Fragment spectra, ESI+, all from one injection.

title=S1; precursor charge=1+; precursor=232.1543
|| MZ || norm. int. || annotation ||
|| 81.0700 || 3 ||  ||
|| 91.0542 || 4 ||  ||
|| 93.0699 || 3 ||  ||
|| 95.0855 || 10 || C7H11+ ||
|| 101.0234 || 4 || C4H5O3+ ||
|| 105.0699 || 6 || C8H9+ ||
|| 109.1012 || 10 || C8H13+ ||
|| 119.0856 || 39 || C9H11+ ||
|| 123.0804 || 23 || C8H11O+ ||
|| 137.0961 || 57 || C9H13O+ ||
|| 139.0753 || 6 || C8H11O2+ ||
|| 141.0910 || 3 ||  ||
|| 147.0804 || 9 || C10H11O+ ||
|| 151.0754 || 42 || C9H11O2+ ||
|| 155.1067 || 11 || C9H15O2+ ||
|| 165.0910 || 100 || C10H13O2+ ||
|| 169.0859 || 3 ||  ||
|| 169.1224 || 5 || C10H17O2+ ||
|| 183.1016 || 15 || C10H15O3+ ||
|| 187.0967 || 3 ||  ||
|| 197.1172 || 38 || C11H17O3+ ||
|| 201.1121 || 45 || C10H17O4+ ||
|| 215.1279 || 30 || C11H19O4+ ||
-> The ion is C11H22NO4+. Eluted at 7.0 min.

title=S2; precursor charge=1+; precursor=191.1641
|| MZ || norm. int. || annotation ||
|| 81.0700 || 6 || C6H9+ ||
|| 91.0541 || 7 ||  ||
|| 93.0699 || 6 || C7H9+ ||
|| 97.1013 || 46 || C7H13+ ||
|| 105.0700 || 8 ||  ||
|| 107.0856 || 9 || C8H11+ ||
|| 115.1118 || 100 || C7H15O+ ||
|| 117.0547 || 4 ||  ||
|| 117.0697 || 12 ||  ||
|| 117.0911 || 29 || C6H13O2+ ||
|| 119.0856 || 4 ||  ||
|| 121.0650 || 5 ||  ||
|| 121.1011 || 9 || C9H13+ ||
|| 123.1168 || 18 || C9H15+ ||
|| 131.0492 || 5 ||  ||
|| 131.0857 || 24 ||  ||
|| 133.1011 || 12 ||  ||
|| 135.0804 || 6 ||  ||
|| 145.0649 || 5 ||  ||
|| 145.1013 || 14 ||  ||
|| 149.0598 || 4 ||  ||
|| 149.0962 || 10 ||  ||
|| 163.0753 || 7 ||  ||
|| 163.1123 || 8 ||  ||
|| 173.0962 || 11 ||  ||
|| 173.1324 || 9 ||  ||
|| 173.1541 || 9 || C10H21O2+ ||
|| 191.1638 || 5 || C10H23O3+ (precursor) ||
-> Ion C10H23O3+, likely [M+H]+ of C10H22O3; structure open. Class: Organooxygen compounds. Eluted at 7.0 min.
Ranked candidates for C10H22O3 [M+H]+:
1-(1-butoxypropan-2-yloxy)propan-2-ol, CCCCOCC(C)OCC(C)O: 0.21
something else: 0.79

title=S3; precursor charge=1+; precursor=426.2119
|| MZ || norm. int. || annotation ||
|| 107.0855 || 29 || C8H11+ ||
|| 137.0961 || 29 || C9H13O+ ||
|| 157.1013 || 26 || C12H13+ ||
|| 229.1224 || 30 || C15H17O2+ ||
|| 243.1383 || 31 || C16H19O2+ ||
|| 253.1234 || 30 ||  ||
|| 257.1173 || 30 ||  ||
|| 271.1330 || 41 ||  ||
|| 281.1172 || 25 || C18H17O3+ ||
|| 285.1487 || 45 || C18H21O3+ ||
|| 289.1439 || 26 || C17H21O4+ ||
|| 295.1332 || 26 || C19H19O3+ ||
|| 299.1281 || 39 || C18H19O4+ ||
|| 303.1593 || 29 || C18H23O4+ ||
|| 313.1440 || 65 || C19H21O4+ ||
|| 317.1387 || 32 || C18H21O5+ ||
|| 327.1595 || 26 || C20H23O4+ ||
|| 331.1172 || 31 || C18H19O6+ ||
|| 331.1544 || 75 || C19H23O5+ ||
|| 341.1384 || 37 || C20H21O5+ ||
|| 345.1702 || 58 || C20H25O5+ ||
|| 349.1649 || 32 || C19H25O6+ ||
|| 359.1492 || 61 || C20H23O6+ ||
|| 363.1808 || 43 || C20H27O6+ ||
|| 373.1642 || 48 || C21H25O6+ ||
|| 377.1600 || 60 || C20H25O7+ ||
|| 391.1755 || 100 || C21H27O7+ ||
|| 409.1912 || 53 ||  ||
-> Ion C21H32NO8+, likely [M+NH4]+ of C21H28O8; structure open. Eluted at 7.0 min.

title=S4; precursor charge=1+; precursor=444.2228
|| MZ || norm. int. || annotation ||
|| 109.0649 || 53 || C7H9O+ ||
|| 155.0705 || 49 || C8H11O3+ ||
|| 205.0860 || 92 || C12H13O3+ ||
|| 215.1071 || 51 || C14H15O2+ ||
|| 243.1020 || 50 || C15H15O3+ ||
|| 257.1174 || 62 ||  ||
|| 271.1330 || 62 ||  ||
|| 275.1280 || 49 ||  ||
|| 289.1072 || 57 ||  ||
|| 289.1436 || 54 ||  ||
|| 299.1280 || 71 || C18H19O4+ ||
|| 303.1230 || 54 ||  ||
|| 317.1022 || 53 ||  ||
|| 317.1388 || 80 || C18H21O5+ ||
|| 321.1335 || 49 ||  ||
|| 331.1543 || 76 || C19H23O5+ ||
|| 335.1125 || 48 ||  ||
|| 335.1495 || 54 || C18H23O6+ ||
|| 349.1278 || 73 || C18H21O7+ ||
|| 349.1651 || 78 || C19H25O6+ ||
|| 359.1492 || 69 || C20H23O6+ ||
|| 363.1807 || 49 || C20H27O6+ ||
|| 377.1217 || 48 ||  ||
|| 377.1600 || 100 || C20H25O7+ ||
|| 391.1761 || 64 || C21H27O7+ ||
|| 395.1330 || 62 ||  ||
|| 395.1711 || 65 || C20H27O8+ ||
|| 409.1864 || 86 || C21H29O8+ ||
-> Ion C21H34NO9+, likely [M+NH4]+ of C21H30O9; structure open. Eluted at 7.0 min.

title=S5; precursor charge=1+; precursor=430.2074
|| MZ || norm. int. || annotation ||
|| 109.0649 || 40 || C7H9O+ ||
|| 201.0911 || 45 || C13H13O2+ ||
|| 215.1069 || 62 || C14H15O2+ ||
|| 229.1227 || 43 || C15H17O2+ ||
|| 233.1170 || 43 || C14H17O3+ ||
|| 243.1020 || 50 ||  ||
|| 257.1172 || 62 ||  ||
|| 261.1124 || 51 ||  ||
|| 271.0966 || 39 ||  ||
|| 275.1279 || 64 ||  ||
|| 285.1123 || 69 || C17H17O4+ ||
|| 289.1075 || 41 ||  ||
|| 289.1436 || 48 || C17H21O4+ ||
|| 293.1385 || 39 || C16H21O5+ ||
|| 303.1228 || 83 || C17H19O5+ ||
|| 317.1385 || 82 || C18H21O5+ ||
|| 321.1335 || 64 || C17H21O6+ ||
|| 331.1175 || 50 || C18H19O6+ ||
|| 335.1490 || 85 || C18H23O6+ ||
|| 345.1332 || 56 || C19H21O6+ ||
|| 349.1278 || 43 || C18H21O7+ ||
|| 349.1650 || 46 || C19H25O6+ ||
|| 353.1602 || 47 || C18H25O7+ ||
|| 363.1441 || 100 || C19H23O7+ ||
|| 367.1776 || 42 ||  ||
|| 377.1594 || 52 || C20H25O7+ ||
|| 381.1550 || 80 || C19H25O8+ ||
|| 395.1712 || 85 || C20H27O8+ ||
-> Ion C20H32NO9+, likely [M+NH4]+ of C20H28O9; structure open. Eluted at 7.1 min.

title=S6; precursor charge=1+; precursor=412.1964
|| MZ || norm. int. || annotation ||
|| 171.1168 || 30 || C13H15+ ||
|| 229.1225 || 38 || C15H17O2+ ||
|| 231.1378 || 28 || C15H19O2+ ||
|| 239.1081 || 30 ||  ||
|| 243.1382 || 35 || C16H19O2+ ||
|| 257.1173 || 43 ||  ||
|| 259.1332 || 32 || C16H19O3+ ||
|| 271.1330 || 44 || C17H19O3+ ||
|| 275.1280 || 28 || C16H19O4+ ||
|| 285.1123 || 38 || C17H17O4+ ||
|| 285.1486 || 32 || C18H21O3+ ||
|| 289.1436 || 36 || C17H21O4+ ||
|| 299.1280 || 49 || C18H19O4+ ||
|| 299.1642 || 35 || C19H23O3+ ||
|| 303.1227 || 34 || C17H19O5+ ||
|| 317.1386 || 72 || C18H21O5+ ||
|| 317.1752 || 28 || C19H25O4+ ||
|| 331.1541 || 45 || C19H23O5+ ||
|| 335.1492 || 39 || C18H23O6+ ||
|| 345.1333 || 61 || C19H21O6+ ||
|| 345.1704 || 31 ||  ||
|| 349.1648 || 47 || C19H25O6+ ||
|| 359.1485 || 38 || C20H23O6+ ||
|| 359.1863 || 39 ||  ||
|| 363.1440 || 71 || C19H23O7+ ||
|| 377.1592 || 100 || C20H25O7+ ||
|| 377.1977 || 39 ||  ||
|| 395.1699 || 63 || C20H27O8+ ||
-> Ion C20H30NO8+, likely [M+NH4]+ of C20H26O8; structure open. Eluted at 7.1 min.

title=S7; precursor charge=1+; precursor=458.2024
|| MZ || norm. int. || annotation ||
|| 95.0491 || 45 || C6H7O+ ||
|| 109.0649 || 49 || C7H9O+ ||
|| 131.0856 || 51 || C10H11+ ||
|| 154.1227 || 100 || C9H16NO+ ||
|| 171.1491 || 74 ||  ||
|| 173.0961 || 44 || C12H13O+ ||
|| 215.1072 || 47 || C14H15O2+ ||
|| 243.1017 || 44 || C15H15O3+ ||
|| 257.1183 || 52 ||  ||
|| 271.0970 || 48 ||  ||
|| 285.1126 || 65 ||  ||
|| 303.1235 || 70 ||  ||
|| 313.1075 || 47 || C18H17O5+ ||
|| 313.1441 || 49 || C19H21O4+ ||
|| 317.1392 || 59 || C18H21O5+ ||
|| 331.1182 || 71 || C18H19O6+ ||
|| 331.1548 || 43 || C19H23O5+ ||
|| 345.1337 || 72 || C19H21O6+ ||
|| 345.1706 || 51 || C20H25O5+ ||
|| 349.1289 || 49 || C18H21O7+ ||
|| 359.1124 || 43 || C19H19O7+ ||
|| 359.1500 || 43 || C20H23O6+ ||
|| 363.1444 || 88 || C19H23O7+ ||
|| 373.1661 || 54 ||  ||
|| 381.1548 || 43 || C19H25O8+ ||
|| 391.1390 || 88 || C20H23O8+ ||
|| 409.1453 || 75 ||  ||
|| 423.1584 || 79 ||  ||
-> The ion is C21H32NO10+. Eluted at 7.1 min.

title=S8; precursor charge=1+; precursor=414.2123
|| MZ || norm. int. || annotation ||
|| 95.0491 || 45 || C6H7O+ ||
|| 109.0648 || 45 || C7H9O+ ||
|| 125.0597 || 44 || C7H9O2+ ||
|| 143.0704 || 51 || C7H11O3+ ||
|| 165.0912 || 60 || C10H13O2+ ||
|| 183.1016 || 62 || C10H15O3+ ||
|| 231.1021 || 39 ||  ||
|| 241.1228 || 47 ||  ||
|| 245.1174 || 53 ||  ||
|| 259.1332 || 58 ||  ||
|| 269.1174 || 37 || C17H17O3+ ||
|| 273.1123 || 43 ||  ||
|| 273.1485 || 52 || C17H21O3+ ||
|| 277.1438 || 42 || C16H21O4+ ||
|| 287.1279 || 61 || C17H19O4+ ||
|| 291.1231 || 43 ||  ||
|| 301.1437 || 86 || C18H21O4+ ||
|| 305.1387 || 48 || C17H21O5+ ||
|| 319.1177 || 44 || C17H19O6+ ||
|| 319.1541 || 84 || C18H23O5+ ||
|| 329.1386 || 50 || C19H21O5+ ||
|| 333.1697 || 50 || C19H25O5+ ||
|| 347.1493 || 89 || C19H23O6+ ||
|| 351.1812 || 36 || C19H27O6+ ||
|| 361.1645 || 56 || C20H25O6+ ||
|| 365.1600 || 75 || C19H25O7+ ||
|| 379.1754 || 100 || C20H27O7+ ||
|| 397.1870 || 38 || C20H29O8+ ||
-> Ion C20H32NO8+, likely [M+NH4]+ of C20H28O8; structure open. Eluted at 7.1 min.

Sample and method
Acquired on: Q Exactive
Study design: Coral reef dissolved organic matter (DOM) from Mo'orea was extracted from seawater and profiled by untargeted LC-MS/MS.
Run details: method: Q Exactive LC-MS/MS, PPL extract; run type: standard
Project: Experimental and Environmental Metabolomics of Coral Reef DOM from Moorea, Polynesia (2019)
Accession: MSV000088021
